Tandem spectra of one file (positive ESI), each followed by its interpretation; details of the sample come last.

{"id": "F1", "selectedIonMz": 244.1907, "charge": "1+", "peaks": [[55.055, 37], [67.054, 35], [69.070, 29], [81.070, 102, "C6H9+"], [83.086, 110, "C6H11+"], [93.070, 32], [95.086, 104, "C7H11+"], [97.065, 34], [97.101, 56, "C7H13+"], [107.086, 65, "C8H11+"], [109.101, 24], [111.080, 28], [114.091, 23], [121.101, 77, "C9H13+"], [123.117, 22], [124.113, 29], [138.128, 21], [163.148, 139, "C12H19+"], [164.151, 26], [173.133, 51, "C13H17+"], [180.175, 312, "C12H22N+"], [181.159, 62, "C12H21O+"], [181.178, 40], [190.159, 26], [198.185, 48, "C12H24NO+"], [208.170, 120, "C13H22NO+"], [226.180, 1000, "C13H24NO2+"], [227.183, 153]]}
-> Ion C13H26NO3+, likely [M+H]+ of C13H25NO3; structure open. Class: Fatty Acyls. (p = 0.98). Retention time: 3.8 min.
Possible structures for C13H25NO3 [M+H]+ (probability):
  13-amino-13-oxotridecanoic acid, NC(=O)CCCCCCCCCCCC(=O)O (in silico): 21%
  none of these: 79%

{"id": "F2", "selectedIonMz": 239.1280, "charge": "1+", "peaks": [[59.050, 72, "C3H7O+"], [60.081, 33], [89.060, 29], [91.054, 27], [100.112, 40], [105.034, 1000, "C7H5O+"], [106.037, 89], [109.065, 21], [121.101, 28], [123.081, 83, "C8H11O+"], [137.060, 22], [146.060, 20], [147.068, 26], [163.075, 867, "C10H11O2+"], [164.079, 130], [181.049, 37], [216.950, 25], [234.961, 20]]}
-> Ion C13H19O4+, likely [M+H]+ of C13H18O4; structure open. (p = 0.95). Retention time: 3.8 min.
Possible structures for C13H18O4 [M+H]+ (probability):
  2-[2-(2-methoxyethoxy)ethoxy]-1-phenylethanone, COCCOCCOCC(=O)c1ccccc1: 14%
  1-(2-hydroxypropoxy)propan-2-yl benzoate, CC(O)COCC(C)OC(=O)c1ccccc1: 9%
  none of these: 77%

{"id": "F3", "selectedIonMz": 192.1384, "charge": "1+", "peaks": [[58.066, 27], [72.045, 90, "C3H6NO+"], [82.014, 18], [91.054, 17], [100.024, 35], [100.076, 176, "C5H10NO+ (*C(=O)N(CC)CC)"], [109.065, 17], [110.009, 58], [119.049, 748, "C8H7O+ (*C(=O)c1cccc(C)c1)"], [120.053, 65], [128.019, 320], [129.020, 47], [130.017, 32], [133.065, 30], [135.044, 103], [135.117, 16], [146.030, 33], [192.138, 1000, "C12H18NO+ (precursor)"]]}
-> C12H17NO, seen as [M+H]+; assigned to DEET, CCN(CC)C(=O)c1cccc(C)c1. Class: Benzene and substituted derivatives. (p = 0.90). Retention time: 3.8 min.
Possible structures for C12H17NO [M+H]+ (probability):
  DEET, CCN(CC)C(=O)c1cccc(C)c1: 90%
  N,N-diethyl-4-methylbenzamide, CCN(CC)C(=O)c1ccc(C)cc1: 4%
  none of these: 6%

{"id": "F4", "selectedIonMz": 114.0914, "charge": "1+", "peaks": [[55.055, 131, "C4H7+"], [56.050, 25], [58.066, 76, "C3H8N+"], [67.029, 27], [68.050, 30], [69.045, 46], [70.065, 314, "C4H8N+"], [71.029, 230], [72.028, 56], [72.081, 1000, "C4H10N+"], [72.937, 59], [74.097, 158], [79.054, 43, "C6H7+"], [80.035, 38], [85.076, 110], [86.060, 31], [86.084, 20], [90.948, 22], [96.081, 278, "C6H10N+"], [97.084, 31], [98.096, 60], [114.091, 537, "C6H12NO+ (precursor)"]]}
-> Composition C6H12NO+; not identified further. (p = 1.00). Retention time: 3.9 min.

{"id": "F5", "selectedIonMz": 466.3162, "charge": "1+", "peaks": [[76.040, 473, "C2H6NO2+"], [107.086, 87, "C8H11+"], [109.101, 84, "C8H13+"], [119.086, 87, "C9H11+"], [131.086, 114, "C10H11+"], [135.117, 82, "C10H15+"], [145.101, 110, "C11H13+"], [157.101, 86, "C12H13+"], [158.081, 324, "C7H12NO3+ (*C(C)CCC(O)=NCC(=O)O)"], [159.117, 152, "C12H15+"], [161.133, 93, "C12H17+"], [185.133, 84, "C14H17+"], [199.148, 138, "C15H19+"], [209.133, 402, "C16H17+"], [211.149, 101, "C16H19+"], [213.164, 224, "C16H21+"], [223.148, 94, "C17H19+"], [227.143, 286, "C16H19O+"], [227.180, 124, "C17H23+"], [241.195, 110, "C18H25+"], [262.923, 116], [319.242, 496, "C24H31+"], [320.245, 95], [337.253, 900, "C24H33O+"], [338.256, 208], [412.285, 1000, "C26H38NO3+"], [413.288, 302], [430.296, 142, "C26H40NO4+"]]}
-> Level 2: glycocholic acid | C26H43NO6 | [M+H]+ | CC(CCC(O)=NCC(=O)O)C1CCC2C3C(O)CC4CC(O)CCC4(C)C3CC(O)C12C. (Lipids and lipid-like molecules > Steroids and steroid derivatives). Retention time: 3.9 min.

{"id": "F6", "selectedIonMz": 483.3429, "charge": "1+", "peaks": [[76.040, 239, "C2H6NO2+"], [80.948, 73], [85.065, 59, "C5H9O+"], [90.977, 105], [158.081, 220, "C7H12NO3+"], [159.117, 80, "C12H15+"], [173.133, 70], [185.133, 57, "C14H17+"], [199.149, 96, "C15H19+"], [209.133, 241, "C16H17+"], [211.148, 106, "C16H19+"], [213.164, 134, "C16H21+"], [227.143, 232, "C16H19O+"], [227.179, 99, "C17H23+"], [228.146, 63], [229.159, 76, "C16H21O+"], [237.164, 70, "C18H21+"], [241.195, 62, "C18H25+"], [288.922, 102], [319.242, 394, "C24H31+"], [320.246, 111], [337.253, 601, "C24H33O+"], [338.257, 215], [412.284, 1000, "C26H38NO3+"], [413.288, 299], [430.295, 407, "C26H40NO4+"], [431.297, 90], [448.305, 115]]}
-> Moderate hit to glycocholic acid, OC1CC2C(C(O)CC3CC(O)CCC32C)C2CCC(C(C)CCC(O)=NCC(=O)O)C12C; C26H43NO6 as [M+NH4]+. The formula is firmer than the structure. Compound class: Lipids and lipid-like molecules > Steroids and steroid derivatives. Retention time: 3.9 min.

{"id": "F7", "selectedIonMz": 163.1118, "charge": "1+", "peaks": [[105.033, 38], [107.049, 1000, "C7H7O+"], [108.052, 81], [135.081, 580, "C9H11O+"], [136.084, 62], [163.112, 306, "C11H15O+ (precursor)"]]}
-> Composition C11H15O+; not identified further. (p = 1.00). Retention time: 3.9 min.
Possible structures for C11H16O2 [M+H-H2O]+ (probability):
  1-(4-ethoxyphenyl)propan-1-ol, CCOc1ccc(C(O)CC)cc1: 18%
  none of these: 82%

{"id": "F8", "selectedIonMz": 251.1277, "charge": "1+", "peaks": [[135.044, 22], [139.039, 51, "C7H7O3+"], [153.055, 104, "C8H9O3+"], [209.117, 1000, "C12H17O3+"], [209.202, 21], [210.121, 176]]}
-> Composition C14H19O4+; not identified further. (p = 1.00). Retention time: 3.9 min.
Possible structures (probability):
  CCCCCc1oc(CCC(=O)O)c(C(=O)O)c1C as [M+H-H2O]+: 12%
  (7-methoxy-2,2-dimethyl-3,4-dihydrochromen-6-yl) acetate, COc1cc2c(cc1OC(C)=O)CCC(C)(C)O2 as [M+H]+: 10%
  none of these: 78%

{"id": "F9", "selectedIonMz": 228.1958, "charge": "1+", "peaks": [[55.055, 97, "C4H7+"], [57.070, 93, "C4H9+"], [67.055, 384, "C5H7+"], [69.070, 241, "C5H9+"], [71.049, 102, "C4H7O+"], [81.070, 589, "C6H9+"], [83.086, 490, "C6H11+"], [90.977, 212], [91.980, 165], [93.070, 122, "C7H9+"], [95.086, 1000, "C7H11+"], [97.065, 120, "C6H9O+"], [97.101, 398, "C7H13+"], [105.070, 142, "C8H9+"], [109.101, 622, "C8H13+"], [110.105, 150], [111.081, 168, "C7H11O+"], [119.086, 190, "C9H11+"], [123.081, 91, "C8H11O+"], [130.123, 524, "C7H16NO+"], [133.101, 334, "C10H13+"], [147.117, 230, "C11H15+"], [151.112, 100, "C10H15O+"], [151.148, 190, "C11H19+"], [175.148, 569, "C13H19+"], [176.152, 137], [193.159, 249, "C13H21O+"], [228.196, 137, "C13H26NO2+ (precursor)"]]}
-> Composition C13H26NO2+; not identified further. Class: Fatty Acyls. (p = 1.00). Retention time: 4.0 min.

{"id": "F10", "selectedIonMz": 158.1540, "charge": "1+", "peaks": [[55.935, 19], [57.070, 91, "C4H9+"], [70.065, 32, "C4H8N+"], [72.081, 126, "C4H10N+"], [90.977, 95], [97.008, 15], [98.096, 60, "C6H12N+"], [102.091, 417, "C5H12NO+"], [103.095, 20], [106.992, 32], [113.107, 23], [113.964, 47], [114.091, 24, "C6H12NO+"], [115.123, 14], [116.107, 25, "C6H14NO+"], [125.003, 50], [128.951, 28], [131.975, 19], [141.139, 19], [146.961, 13], [158.154, 1000, "C9H20NO+ (precursor)"]]}
-> Ion C9H20NO+, likely [M+H]+ of C9H19NO; structure open. (p = 0.90). Retention time: 4.1 min.
Possible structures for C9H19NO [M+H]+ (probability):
  N-(2-methylpropyl)pentanamide, CCCCC(=O)NCC(C)C: 11%
  3-methyl-N-(2-methylpropyl)butanamide, CC(C)CNC(=O)CC(C)C: 8%
  N,N-dibutylformamide, CCCCN(C=O)CCCC: 4%
  none of these: 77%

{"id": "F11", "selectedIonMz": 224.1282, "charge": "1+", "peaks": [[58.066, 147, "C3H8N+"], [60.081, 85, "C3H10N+"], [79.054, 108, "C6H7+"], [84.960, 34], [90.977, 25], [91.054, 73, "C7H7+"], [93.070, 381, "C7H9+"], [94.073, 23], [113.964, 168], [119.049, 52, "C8H7O+"], [120.053, 19], [121.065, 233, "C8H9O+"], [131.975, 31], [137.964, 34], [141.959, 182], [143.997, 52], [155.975, 75], [156.983, 42], [159.969, 93], [162.007, 49], [163.148, 19], [165.055, 474, "C9H9O3+"], [166.058, 31], [174.993, 18], [177.956, 52], [178.123, 20, "C11H16NO+"], [200.973, 57], [224.128, 1000, "C12H18NO3+ (precursor)"]]}
-> Composition C12H18NO3+; not identified further. (p = 1.00). Retention time: 4.1 min.

{"id": "F12", "selectedIonMz": 249.2060, "charge": "1+", "peaks": [[57.070, 151, "C4H9+"], [59.050, 1000, "C3H7O+"], [60.053, 41], [115.112, 34], [117.091, 25], [149.060, 74], [205.122, 36], [233.117, 37]]}
-> Ion C13H29O4+, likely [M+H]+ of C13H28O4; structure open. Class: Organooxygen compounds. (p = 0.99). Retention time: 4.1 min.
Possible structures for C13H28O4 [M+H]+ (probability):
  Tri(propylene glycol) butyl ether, CCCCOCC(C)OCC(C)OCC(C)O: 8%
  2-[2-(2-butoxypropoxy)propoxy]propan-1-ol, CCCCOC(C)COC(C)COC(C)CO: 4%
  3-[3-(3-butoxypropoxy)propoxy]propan-1-ol, CCCCOCCCOCCCOCCCO: 4%
  none of these: 84%

{"id": "F13", "selectedIonMz": 192.1385, "charge": "1+", "peaks": [[58.066, 39], [72.045, 26], [100.024, 32], [100.076, 51, "C5H10NO+"], [109.065, 20], [110.009, 71], [119.049, 1000, "C8H7O+"], [120.053, 68], [128.019, 359], [129.020, 32], [130.017, 38], [133.065, 37], [135.044, 99], [146.030, 33], [192.138, 833, "C12H18NO+ (precursor)"]]}
-> Composition C12H18NO+; not identified further. Class: Benzene and substituted derivatives. (p = 1.00). Retention time: 4.2 min.

{"id": "F14", "selectedIonMz": 171.1856, "charge": "1+", "peaks": [[72.081, 98, "C4H10N+"], [86.096, 49, "C5H12N+"], [88.953, 88], [89.071, 24], [100.112, 1000, "C6H14N+"], [101.115, 71], [113.107, 93, "C6H13N2+"], [128.144, 38], [142.147, 334], [143.150, 24], [171.186, 103, "C10H23N2+ (precursor)"]]}
-> Ion C10H23N2+, likely [M+H]+ of C10H22N2; structure open. (p = 0.89). Retention time: 4.2 min.
Possible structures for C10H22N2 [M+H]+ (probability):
  N,N,N',N'-tetraethylethene-1,2-diamine, CCN(C=CN(CC)CC)CC: 17%
  none of these: 83%

{"id": "F15", "selectedIonMz": 113.1074, "charge": "1+", "peaks": [[54.034, 23], [55.018, 489], [55.055, 36], [56.050, 53, "C3H6N+"], [58.064, 34], [58.066, 221, "C3H8N+"], [62.024, 40], [68.050, 49, "C4H6N+"], [69.045, 191, "C3H5N2+"], [69.070, 40], [70.065, 947, "C4H8N+"], [71.029, 582], [71.069, 38], [72.081, 345, "C4H10N+"], [72.937, 143], [75.902, 26], [79.054, 82], [80.035, 101], [81.057, 41], [85.076, 247, "C4H9N2+"], [86.060, 87], [90.948, 29], [94.065, 31], [96.081, 1000, "C6H10N+"], [97.065, 32], [97.084, 87], [98.940, 31], [113.107, 465, "C6H13N2+ (precursor)"]]}
-> Composition C6H13N2+; not identified further. (p = 1.00). Retention time: 4.2 min.

{"id": "F16", "selectedIonMz": 114.0915, "charge": "1+", "peaks": [[55.018, 21], [55.055, 80, "C4H7+"], [56.050, 27], [58.066, 106, "C3H8N+"], [67.029, 30], [68.050, 34], [69.045, 46], [69.070, 23], [70.065, 288, "C4H8N+"], [71.029, 197], [72.028, 29], [72.081, 1000, "C4H10N+"], [72.937, 61], [74.097, 162], [79.054, 45, "C6H7+"], [80.035, 42], [85.076, 108], [86.060, 40, "C4H8NO+"], [86.071, 21], [96.081, 276, "C6H10N+"], [97.084, 36], [98.097, 41], [114.091, 525, "C6H12NO+ (precursor)"]]}
-> Composition C6H12NO+; not identified further. (p = 1.00). Retention time: 4.3 min.

{"id": "F17", "selectedIonMz": 456.3528, "charge": "1+", "peaks": [[55.055, 250, "C4H7+"], [57.070, 361, "C4H9+"], [59.050, 1000, "C3H7O+"], [64.978, 67], [68.047, 49], [69.070, 83, "C5H9+"], [83.086, 211, "C6H11+"], [87.081, 188, "C5H11O+"], [89.060, 929, "C4H9O2+"], [89.876, 55], [90.977, 60], [91.891, 169], [101.060, 92, "C5H9O2+"], [101.096, 404, "C6H13O+"], [103.075, 251, "C5H11O2+"], [109.925, 52], [117.091, 60, "C6H13O2+"], [131.107, 165, "C7H15O2+"], [133.086, 105, "C6H13O3+"], [145.123, 281, "C8H17O2+"], [147.102, 57, "C7H15O3+"], [151.040, 61, "C8H7O3+"], [159.138, 361, "C9H19O2+"], [187.781, 54], [189.148, 88, "C10H21O3+"], [203.164, 167, "C11H23O3+"], [335.695, 73], [376.774, 64]]}
-> Ion C22H50NO8+, likely [M+NH4]+ of C22H46O8; structure open. Class: Organooxygen compounds. (p = 0.96). Retention time: 4.4 min.

{"id": "F18", "selectedIonMz": 412.3269, "charge": "1+", "peaks": [[55.055, 168, "C4H7+"], [56.925, 40], [57.070, 248, "C4H9+"], [59.050, 1000, "C3H7O+"], [63.916, 37], [69.070, 42, "C5H9+"], [80.948, 52], [82.945, 48], [83.086, 63, "C6H11+"], [84.879, 41], [87.080, 97, "C5H11O+"], [89.060, 423, "C4H9O2+"], [90.977, 104], [91.890, 44], [101.096, 268, "C6H13O+"], [103.075, 400, "C5H11O2+"], [110.999, 37], [131.107, 79, "C7H15O2+"], [145.122, 134, "C8H17O2+"], [146.126, 51], [147.101, 39], [159.138, 424, "C9H19O2+"], [161.117, 60, "C8H17O3+"], [166.164, 42], [203.164, 165, "C11H23O3+"], [217.179, 48, "C12H25O3+"], [327.234, 55], [340.658, 52]]}
-> Ion C20H46NO7+, likely [M+NH4]+ of C20H42O7; structure open. Class: Organooxygen compounds. (p = 0.97). Retention time: 4.4 min.

{"id": "F19", "selectedIonMz": 177.0549, "charge": "1+", "peaks": [[58.066, 53], [88.022, 21], [91.054, 45, "C7H7+"], [91.892, 24], [115.972, 23], [119.049, 177, "C8H7O+"], [121.029, 21], [149.023, 1000, "C8H5O3+"], [150.027, 81], [154.925, 23]]}
-> Composition C10H9O3+; not identified further. May be an in-source fragment. (p = 0.96). Retention time: 4.5 min.

{"id": "F20", "selectedIonMz": 331.2479, "charge": "1+", "peaks": [[67.054, 130, "C5H7+"], [69.070, 214, "C5H9+"], [71.086, 166, "C5H11+"], [80.948, 291], [81.070, 284, "C6H9+"], [82.945, 140], [85.101, 495, "C6H13+"], [90.977, 125], [91.891, 124], [93.070, 164, "C7H9+"], [95.086, 456, "C7H11+"], [99.081, 137, "C6H11O+"], [107.086, 120, "C8H11+"], [113.096, 600, "C7H13O+"], [121.101, 485, "C9H13+"], [128.954, 372], [135.003, 130], [139.112, 221, "C9H15O+"], [147.117, 159, "C11H15+"], [149.096, 117, "C10H13O+"], [155.106, 119, "C9H15O2+"], [157.122, 132, "C9H17O2+"], [165.127, 187, "C11H17O+"], [183.138, 152, "C11H19O2+"], [185.117, 223, "C10H17O3+"], [277.216, 483, "C18H29O2+"], [278.220, 137], [295.227, 1000, "C18H31O3+"]]}
-> Ion C18H35O5+, likely [M+H]+ of C18H34O5; structure open. (p = 0.96). Retention time: 4.5 min.

{"id": "F21", "selectedIonMz": 171.1857, "charge": "1+", "peaks": [[72.081, 97, "C4H10N+"], [86.096, 58, "C5H12N+"], [88.953, 62], [89.071, 22], [100.112, 1000, "C6H14N+"], [101.115, 58], [113.107, 69, "C6H13N2+"], [128.144, 40], [142.147, 251], [143.150, 21], [171.186, 107, "C10H23N2+ (precursor)"]]}
-> Ion C10H23N2+, likely [M+H]+ of C10H22N2; structure open. (p = 0.88). Retention time: 4.5 min.
Possible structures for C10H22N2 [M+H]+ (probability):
  N,N,N',N'-tetraethylethene-1,2-diamine, CCN(C=CN(CC)CC)CC: 17%
  none of these: 83%

{"id": "F22", "selectedIonMz": 213.1960, "charge": "1+", "peaks": [[55.055, 154, "C4H7+"], [58.066, 111, "C3H8N+"], [67.962, 115], [69.070, 235, "C5H9+"], [70.065, 270, "C4H8N+"], [72.081, 656, "C4H10N+"], [73.040, 702, "C2H5N2O+"], [81.070, 147, "C6H9+"], [82.945, 251], [83.086, 351, "C6H11+"], [88.076, 429, "C4H10NO+"], [95.086, 193, "C7H11+"], [96.081, 302, "C6H10N+"], [97.101, 369, "C7H13+"], [98.097, 281, "C6H12N+"], [100.112, 1000, "C6H14N+"], [109.101, 121, "C8H13+"], [112.099, 143], [121.102, 175, "C9H13+"], [126.128, 427, "C8H16N+"], [132.903, 135], [141.139, 618, "C8H17N2+"], [167.154, 350, "C10H19N2+"], [169.170, 445, "C10H21N2+"], [170.153, 135, "C10H20NO+"], [170.190, 140, "C11H24N+"], [176.939, 115], [213.197, 604, "C12H25N2O+ (precursor)"]]}
-> Ion C12H25N2O+, likely [M+H]+ of C12H24N2O; structure open. (p = 0.94). Retention time: 4.5 min.
Possible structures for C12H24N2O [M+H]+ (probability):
  C=CCCCCCCCCCNC(N)=O (in silico): 12%
  none of these: 88%

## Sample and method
Organism: Homo sapiens
Acquired on: Q Exactive
Run details: material: serum
Dataset: U19 T1000 Serum Untargeted Metabolomics
